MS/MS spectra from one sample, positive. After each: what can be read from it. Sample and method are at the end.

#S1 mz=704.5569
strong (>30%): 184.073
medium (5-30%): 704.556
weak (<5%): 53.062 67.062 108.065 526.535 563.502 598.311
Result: Lipid: PC O-31:1 (C39H78NO7P, [M+H]+).
Peak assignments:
m/z 184.073 C5H15NO4P+
m/z 563.502 C36H67O4+ loss of C3H12NO3P
m/z 704.556 precursor

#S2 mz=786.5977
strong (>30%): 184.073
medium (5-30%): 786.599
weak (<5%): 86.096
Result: Composition C44H85NO8P+; not identified further. Likely class: Glycerophospholipids.
Peak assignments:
m/z 184.073 C5H15NO4P+
m/z 786.599 precursor

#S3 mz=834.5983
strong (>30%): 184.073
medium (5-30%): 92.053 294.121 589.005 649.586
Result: Fragments are those of a phosphatidylcholine. Mass fits PC 40:6, C48H84NO8P, as [M+H]+.
Peak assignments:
m/z 184.073 C5H15NO4P+

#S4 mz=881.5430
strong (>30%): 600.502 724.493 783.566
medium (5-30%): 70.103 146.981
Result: Unassigned.

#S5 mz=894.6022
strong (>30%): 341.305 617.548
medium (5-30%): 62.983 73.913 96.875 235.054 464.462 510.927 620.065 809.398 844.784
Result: Level 3: PI 37:2 | C46H85O13P | [M+NH4]+.
Peak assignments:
m/z 341.305 C21H41O3+
m/z 617.548 C40H73O4+

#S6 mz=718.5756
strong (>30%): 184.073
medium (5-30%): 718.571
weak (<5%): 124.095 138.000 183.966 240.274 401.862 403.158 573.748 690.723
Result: ether phosphatidylcholine; PC O-32:1; C40H80NO7P; [M+H]+. Sum composition; the individual chains are not resolved.
Peak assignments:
m/z 184.073 C5H15NO4P+
m/z 718.571 precursor

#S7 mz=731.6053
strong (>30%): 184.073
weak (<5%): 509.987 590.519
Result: Composition C41H84N2O6P+; not identified further. Likely class: Sphingolipids.
Peak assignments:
m/z 184.073 C5H15NO4P+

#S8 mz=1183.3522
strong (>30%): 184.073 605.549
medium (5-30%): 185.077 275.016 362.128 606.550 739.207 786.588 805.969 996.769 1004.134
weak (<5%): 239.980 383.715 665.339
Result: Unassigned.

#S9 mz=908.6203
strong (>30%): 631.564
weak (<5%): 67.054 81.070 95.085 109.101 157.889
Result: phosphatidylinositol; PI 38:2; C47H87O13P; [M+NH4]+. Only the total of carbons and double bonds is known.
Peak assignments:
m/z 631.564 C41H75O4+

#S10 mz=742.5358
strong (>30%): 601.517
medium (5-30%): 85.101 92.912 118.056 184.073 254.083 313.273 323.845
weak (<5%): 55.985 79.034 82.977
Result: Composition C41H77NO8P+; not identified further. Likely class: Glycerophospholipids.
Peak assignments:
m/z 85.101 C6H13+
m/z 184.073 C5H15NO4P+
m/z 313.273 C19H37O3+
m/z 601.517 C39H69O4+ loss of C2H8NO4P

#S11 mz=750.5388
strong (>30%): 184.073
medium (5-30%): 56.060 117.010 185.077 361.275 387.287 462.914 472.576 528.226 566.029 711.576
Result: Level 4: C43H77NO7P+.
Peak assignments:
m/z 184.073 C5H15NO4P+
m/z 361.275 C26H35N+•
m/z 387.287 C25H39O3+

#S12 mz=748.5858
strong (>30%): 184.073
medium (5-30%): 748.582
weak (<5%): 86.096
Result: Likely formula C41H82NO8P ([M+H]+, ion C41H83NO8P+). Likely class: Glycerophospholipids.
Peak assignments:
m/z 184.073 C5H15NO4P+
m/z 748.582 precursor

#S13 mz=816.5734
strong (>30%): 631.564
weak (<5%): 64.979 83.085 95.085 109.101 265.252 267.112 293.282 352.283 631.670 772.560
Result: [M+H]+ of PS 38:2, C44H82NO10P (rule-based lipid annotation).
Peak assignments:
m/z 631.564 C41H75O4+ loss of C3H8NO6P

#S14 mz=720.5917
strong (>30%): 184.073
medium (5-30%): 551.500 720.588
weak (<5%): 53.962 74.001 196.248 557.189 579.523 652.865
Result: ether phosphatidylcholine; PC O-32:0; C40H82NO7P; [M+H]+.
Peak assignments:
m/z 184.073 C5H15NO4P+
m/z 551.500 C35H67O4+ loss of C5H16NO3P
m/z 720.588 precursor

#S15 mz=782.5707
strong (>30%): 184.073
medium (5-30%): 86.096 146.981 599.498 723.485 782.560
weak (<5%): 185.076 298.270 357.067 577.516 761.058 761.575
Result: Composition C42H82NNaO8P+; not identified further. Likely class: Glycerophospholipids.
Peak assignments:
m/z 86.096 C5H12N+
m/z 146.981 C2H5NaO4P+
m/z 782.560 precursor

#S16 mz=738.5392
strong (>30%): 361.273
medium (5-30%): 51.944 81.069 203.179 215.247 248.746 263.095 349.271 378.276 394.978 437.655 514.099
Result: Composition C42H77NO7P+; not identified further. Likely class: Glycerophospholipids.
Peak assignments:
m/z 81.069 C6H9+
m/z 203.179 C15H23+
m/z 349.271 C22H37O3+
m/z 361.273 C23H37O3+

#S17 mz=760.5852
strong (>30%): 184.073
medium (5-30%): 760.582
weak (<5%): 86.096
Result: Likely formula C42H82NO8P ([M+H]+, ion C42H83NO8P+). Likely class: Glycerophospholipids.
Peak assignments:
m/z 184.073 C5H15NO4P+
m/z 760.582 precursor

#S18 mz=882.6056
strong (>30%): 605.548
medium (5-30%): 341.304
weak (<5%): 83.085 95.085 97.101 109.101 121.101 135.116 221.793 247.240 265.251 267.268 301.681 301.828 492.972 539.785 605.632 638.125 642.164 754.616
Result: Lipid: PI 36:1 (C45H85O13P, [M+NH4]+). Sum composition; the individual chains are not resolved.
Peak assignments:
m/z 341.304 C21H41O3+
m/z 605.548 C39H73O4+

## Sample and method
Source: Homo sapiens
Mass spectrometer: Thermo Q Exactive Orbitrap
Sample: genotype: THEM6 overexpression; material: prostate cancer cells; strain: CWR22res; extract: butanol-methanol 1:1; chromatography: Reversed phase; Acquity CSH C18 (100 x 2.1mm, 1.7um); condition: CWR22res_T6_OE
Study: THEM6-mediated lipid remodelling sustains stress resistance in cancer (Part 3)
